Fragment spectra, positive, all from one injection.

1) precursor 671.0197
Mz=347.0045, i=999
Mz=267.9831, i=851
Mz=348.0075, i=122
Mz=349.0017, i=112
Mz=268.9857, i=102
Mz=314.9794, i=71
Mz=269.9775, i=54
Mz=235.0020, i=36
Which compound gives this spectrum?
Unknown. Elutes at 536 s.

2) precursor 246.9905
Mz=231.9675, i=999, assignment=C8H8O2S3+•
Mz=216.9438, i=730, assignment=C7H5O2S3+ loss of C2H6
Mz=246.9913, i=476, assignment=C9H11O2S3+ precursor
Mz=230.9600, i=318, assignment=C8H7O2S3+ loss of CH4
Mz=213.0034, i=240, assignment=C9H9O2S2+ loss of H2S
Mz=232.9693, i=135
Mz=185.0083, i=125, assignment=C8H9OS2+ loss of CH2OS
Mz=233.9645, i=112
Mz=188.9496, i=104, assignment=C6H5OS3+ loss of C3H6O
Mz=218.9396, i=90
Mz=198.9872, i=68
Mz=217.9451, i=67
Mz=170.9921, i=59
Mz=157.0146, i=57
Mz=109.0107, i=47
Mz=137.0047, i=46
Identity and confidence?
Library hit: CSC1=CC(=O)C(SC)=C(SC)C1=O; C9H10O2S3; [M+H]+. Elutes at 542 s.

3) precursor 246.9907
Mz=231.9675, i=999, assignment=C8H8O2S3+•
Mz=216.9441, i=695, assignment=C7H5O2S3+ loss of C2H6
Mz=246.9911, i=519, assignment=C9H11O2S3+ precursor
Mz=230.9597, i=327, assignment=C8H7O2S3+ loss of CH4
Mz=213.0032, i=260, assignment=C9H9O2S2+ loss of H2S
Mz=232.9688, i=135
Mz=233.9635, i=122
Mz=185.0087, i=112, assignment=C8H9OS2+ loss of CH2OS
Mz=188.9496, i=81, assignment=C6H5OS3+ loss of C3H6O
Mz=217.9461, i=73
Mz=218.9407, i=62
Mz=170.9930, i=58
Mz=109.0103, i=50
Mz=157.0135, i=48
Mz=198.9885, i=46
Mz=197.9806, i=42
Mz=137.0051, i=37
Mz=124.0331, i=29
Annotation?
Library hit: CSC1=CC(=O)C(SC)=C(SC)C1=O; C9H10O2S3; [M+H]+. Elutes at 544 s.

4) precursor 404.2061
Mz=105.0694, i=999, assignment=C8H9+
Mz=121.0643, i=539, assignment=C8H9O+
Mz=119.0488, i=351, assignment=C8H7O+
Mz=387.1782, i=179, assignment=C22H27O6+ loss of NH3
Mz=93.0698, i=133, assignment=C7H9+
Mz=267.1219, i=131, assignment=C14H19O5+
Mz=147.0653, i=109, assignment=C6H11O4+
Mz=106.0728, i=73
Mz=129.0544, i=61, assignment=C6H9O3+
Mz=69.0325, i=60, assignment=C4H5O+
Mz=111.0435, i=45, assignment=C6H7O2+
Mz=85.0283, i=41, assignment=C4H5O2+
Mz=83.0486, i=40
Mz=122.0683, i=35
Mz=120.0520, i=34
Mz=388.1836, i=34
Mz=265.1082, i=30
Mz=91.0539, i=29
What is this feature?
Ion C22H30NO6+, likely [M+NH4]+ of C22H26O6; structure open. Confidence 0.95. Elutes at 544 s.
Candidates for C22H26O6 [M+NH4]+, with the chance of each: 0.47 Cc1ccc(C2OC3COC(c4ccc(C)cc4)OC3C(C(O)CO)O2)cc1; 0.09 Cc1ccc(C2OCC(C(O)C(O)C3COC(c4ccc(C)cc4)O3)O2)cc1; 0.04 Cc1ccccc1C1OC2COC(c3ccccc3C)OC2C(C(O)CO)O1; 0.03 Cc1ccc(C2OCC(C3OC(c4ccc(C)cc4)OC3C(O)CO)O2)cc1; 0.37 other

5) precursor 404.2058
Mz=105.0694, i=999, assignment=C8H9+
Mz=121.0644, i=541, assignment=C8H9O+
Mz=119.0483, i=211, assignment=C8H7O+
Mz=387.1800, i=155, assignment=C22H27O6+ loss of NH3
Mz=267.1228, i=137, assignment=C14H19O5+
Mz=93.0696, i=118, assignment=C7H9+
Mz=147.0648, i=91, assignment=C6H11O4+
Mz=129.0543, i=70, assignment=C6H9O3+
Mz=106.0729, i=68
Mz=111.0437, i=53, assignment=C6H7O2+
Mz=122.0685, i=48
Mz=69.0332, i=47, assignment=C4H5O+
Mz=85.0281, i=44, assignment=C4H5O2+
Mz=388.1843, i=37
Mz=83.0486, i=34
Mz=91.0532, i=32
Mz=281.1031, i=18
Mz=77.0378, i=18
Identity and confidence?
Ion C22H30NO6+, likely [M+NH4]+ of C22H26O6; structure open. Confidence 0.97. Elutes at 545 s.
Candidates for C22H26O6 [M+NH4]+, with the chance of each: 0.47 Cc1ccc(C2OC3COC(c4ccc(C)cc4)OC3C(C(O)CO)O2)cc1; 0.06 Cc1cccc(C2OC3COC(c4cccc(C)c4)OC3C(C(O)CO)O2)c1; 0.05 Cc1ccccc1C1OC2COC(c3ccccc3C)OC2C(C(O)CO)O1; 0.04 Cc1ccc(C2OCC(C3OC(c4ccc(C)cc4)OC3C(O)CO)O2)cc1; 0.38 other

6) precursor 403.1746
Mz=119.0484, i=999, assignment=C8H7O+
Mz=105.0692, i=273, assignment=C8H9+
Mz=121.0640, i=135, assignment=C8H9O+
Mz=120.0522, i=83
Mz=265.1068, i=73, assignment=C14H17O5+
Mz=283.1169, i=65, assignment=C14H19O6+
Mz=93.0695, i=62, assignment=C7H9+
Mz=147.0644, i=58, assignment=C6H11O4+
Mz=91.0535, i=52, assignment=C7H7+
Mz=129.0539, i=45, assignment=C6H9O3+
Mz=387.1797, i=40
Mz=137.0591, i=35
Mz=111.0435, i=33
Mz=267.1220, i=31
Mz=69.0331, i=29
Mz=83.0489, i=23
Mz=267.0639, i=19
Mz=85.0280, i=18
Which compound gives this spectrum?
Ion C22H27O7+, likely [M+H]+ of C22H26O7; structure open. Class: Benzene and substituted derivatives. Confidence 0.96. Elutes at 552 s.
Candidates for C22H26O7 [M+H]+, with the chance of each: 0.06 Cc1ccc(C2OC3COC(c4ccc(CO)cc4)OC3C(C(O)CO)O2)cc1 (in silico); 0.04 Cc1ccc(C2OCC3OC(c4ccc(CO)cc4)OC(C(O)CO)C3O2)cc1 (in silico); 0.04 Cc1ccc(C(=O)OCC(O)C(O)C(O)C2COC(c3ccc(C)cc3)O2)cc1 (in silico); 0.86 other

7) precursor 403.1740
Mz=119.0485, i=999, assignment=C8H7O+
Mz=105.0693, i=381, assignment=C8H9+
Mz=121.0642, i=185, assignment=C8H9O+
Mz=120.0521, i=88
Mz=93.0693, i=73, assignment=C7H9+
Mz=91.0540, i=72, assignment=C7H7+
Mz=147.0651, i=66, assignment=C6H11O4+
Mz=137.0592, i=60, assignment=C8H9O2+
Mz=387.1800, i=56
Mz=129.0544, i=52, assignment=C6H9O3+
Mz=265.1066, i=52, assignment=C14H17O5+
Mz=283.1179, i=49, assignment=C14H19O6+
Mz=69.0330, i=44, assignment=C4H5O+
Mz=111.0441, i=43, assignment=C6H7O2+
Mz=267.1223, i=36
Mz=401.0959, i=35
Mz=83.0489, i=32
Mz=351.1122, i=27
What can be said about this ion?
Ion C22H27O7+, likely [M+H]+ of C22H26O7; structure open. Class: Benzene and substituted derivatives. Confidence 0.96. Elutes at 553 s.
Candidates for C22H26O7 [M+H]+, with the chance of each: 0.06 Cc1ccc(C2OC3COC(c4ccc(CO)cc4)OC3C(C(O)CO)O2)cc1 (in silico); 0.04 Cc1ccc(C2OCC3OC(c4ccc(CO)cc4)OC(C(O)CO)C3O2)cc1 (in silico); 0.04 Cc1ccc(C(=O)OCC(O)C(O)C(O)C2COC(c3ccc(C)cc3)O2)cc1 (in silico); 0.86 other

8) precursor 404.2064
Mz=119.0486, i=999, assignment=C8H7O+
Mz=105.0694, i=624, assignment=C8H9+
Mz=121.0649, i=252, assignment=C8H9O+
Mz=147.0645, i=126, assignment=C6H11O4+
Mz=265.1069, i=111, assignment=C14H17O5+
Mz=120.0517, i=95
Mz=93.0691, i=86, assignment=C7H9+
Mz=283.1158, i=81, assignment=C14H19O6+
Mz=387.1805, i=79, assignment=C22H27O6+ loss of NH3
Mz=267.1218, i=74, assignment=C14H19O5+
Mz=91.0540, i=63, assignment=C7H7+
Mz=129.0542, i=60, assignment=C6H9O3+
Mz=137.0590, i=55, assignment=C8H9O2+
Mz=69.0331, i=51, assignment=C4H5O+
Mz=111.0429, i=45, assignment=C6H7O2+
Which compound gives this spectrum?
Ion C22H30NO6+, likely [M+NH4]+ of C22H26O6; structure open. Confidence 0.99. Elutes at 555 s.
Candidates for C22H26O6 [M+NH4]+, with the chance of each: 0.44 Cc1ccc(C2OC3COC(c4ccc(C)cc4)OC3C(C(O)CO)O2)cc1; 0.07 Cc1ccc(C2OCC(C(O)C(O)C3COC(c4ccc(C)cc4)O3)O2)cc1; 0.04 Cc1ccc(C2OCC(C3OC(c4ccc(C)cc4)OC3C(O)CO)O2)cc1; 0.03 Cc1cccc(C2OC3COC(c4cccc(C)c4)OC3C(C(O)CO)O2)c1; 0.42 other

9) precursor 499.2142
Mz=499.2141, i=999, assignment=C22H36NaO11+ precursor
Mz=309.1307, i=175
Mz=195.0626, i=174, assignment=C8H12NaO4+
Mz=223.0939, i=155, assignment=C10H16NaO4+
Mz=299.1098, i=106
Mz=213.0726, i=105, assignment=C8H14NaO5+
Mz=281.0991, i=70, assignment=C12H18NaO6+
Mz=395.1684, i=46
Mz=310.1343, i=26
Mz=385.1446, i=26, assignment=C16H26NaO9+
Mz=224.0958, i=20
Mz=300.1129, i=14
Mz=127.0354, i=10, assignment=C4H8NaO3+
What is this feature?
Ion C22H36NaO11+, likely [M+Na]+ of C22H36O11; structure open. Class: Carboxylic acids and derivatives. Confidence 0.98. Elutes at 556 s.
Candidates for C22H36O11 [M+Na]+, with the chance of each: 0.20 CCOC(=O)CC(C)OC(=O)CC(C)OC(=O)CC(C)OC(=O)CC(C)OC(=O)CC(C)O (in silico); 0.80 other

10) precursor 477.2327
Mz=155.0698, i=999, assignment=C8H11O3+
Mz=69.0329, i=709, assignment=C4H5O+
Mz=87.0437, i=424, assignment=C4H7O2+
Mz=173.0806, i=379, assignment=C8H13O4+
Mz=259.1177, i=305, assignment=C12H19O6+
Mz=305.1592, i=232, assignment=C14H25O7+
Mz=115.0743, i=200, assignment=C6H11O2+
Mz=241.1072, i=186, assignment=C12H17O5+
Mz=133.0854, i=145, assignment=C6H13O3+
Mz=219.1218, i=135, assignment=C10H19O5+
Mz=156.0740, i=66
Mz=391.1924, i=62, assignment=C18H31O9+ loss of C4H6O2
Mz=201.1115, i=62, assignment=C10H17O4+
Mz=105.0329, i=57, assignment=C7H5O+
Mz=287.1467, i=51, assignment=C14H23O6+
Mz=73.0646, i=46, assignment=C4H9O+
What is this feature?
Ion C22H37O11+, likely [M+H]+ of C22H36O11; structure open. Confidence 0.97. Elutes at 558 s.
Candidates for C22H36O11 [M+H]+, with the chance of each: 0.18 CCOC(=O)CC(C)OC(=O)CC(C)OC(=O)CC(C)OC(=O)CC(C)OC(=O)CC(C)O (in silico); 0.82 other

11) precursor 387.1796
Mz=105.0692, i=999, assignment=C8H9+
Mz=90.0545, i=107
Mz=368.2791, i=99
Mz=106.0729, i=76
Mz=121.0649, i=53, assignment=C8H9O+
Mz=119.0496, i=39
Mz=95.0845, i=36
Mz=387.1822, i=35, assignment=C22H27O6+ precursor
Mz=93.0690, i=33
Mz=79.0537, i=33
Identity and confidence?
Ion C22H27O6+, likely [M+H]+ of C22H26O6; structure open. Confidence 0.91. Elutes at 559 s.
Candidates for C22H26O6 [M+H]+, with the chance of each: 0.51 Cc1ccc(C2OC3COC(c4ccc(C)cc4)OC3C(C(O)CO)O2)cc1; 0.05 Cc1ccc(C2OCC(C3OC(c4ccc(C)cc4)OC3C(O)CO)O2)cc1; 0.04 Cc1ccc(C2OCC(C(O)C(O)C3COC(c4ccc(C)cc4)O3)O2)cc1; 0.40 other

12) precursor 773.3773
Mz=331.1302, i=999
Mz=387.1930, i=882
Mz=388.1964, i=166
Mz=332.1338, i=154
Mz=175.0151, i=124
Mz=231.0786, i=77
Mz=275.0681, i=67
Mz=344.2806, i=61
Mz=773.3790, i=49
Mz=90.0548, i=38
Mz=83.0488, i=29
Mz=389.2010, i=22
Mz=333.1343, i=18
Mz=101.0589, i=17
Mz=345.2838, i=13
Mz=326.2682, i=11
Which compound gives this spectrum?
Unknown. Elutes at 599 s.

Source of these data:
Source: Burkholderia cenocepacia
Mass spectrometer: impact II
Extract: ethyl acetate
Genotype: wild type
Medium: M9 minimal medium
Strain: J2315
Method: positive mode, impact II
Project: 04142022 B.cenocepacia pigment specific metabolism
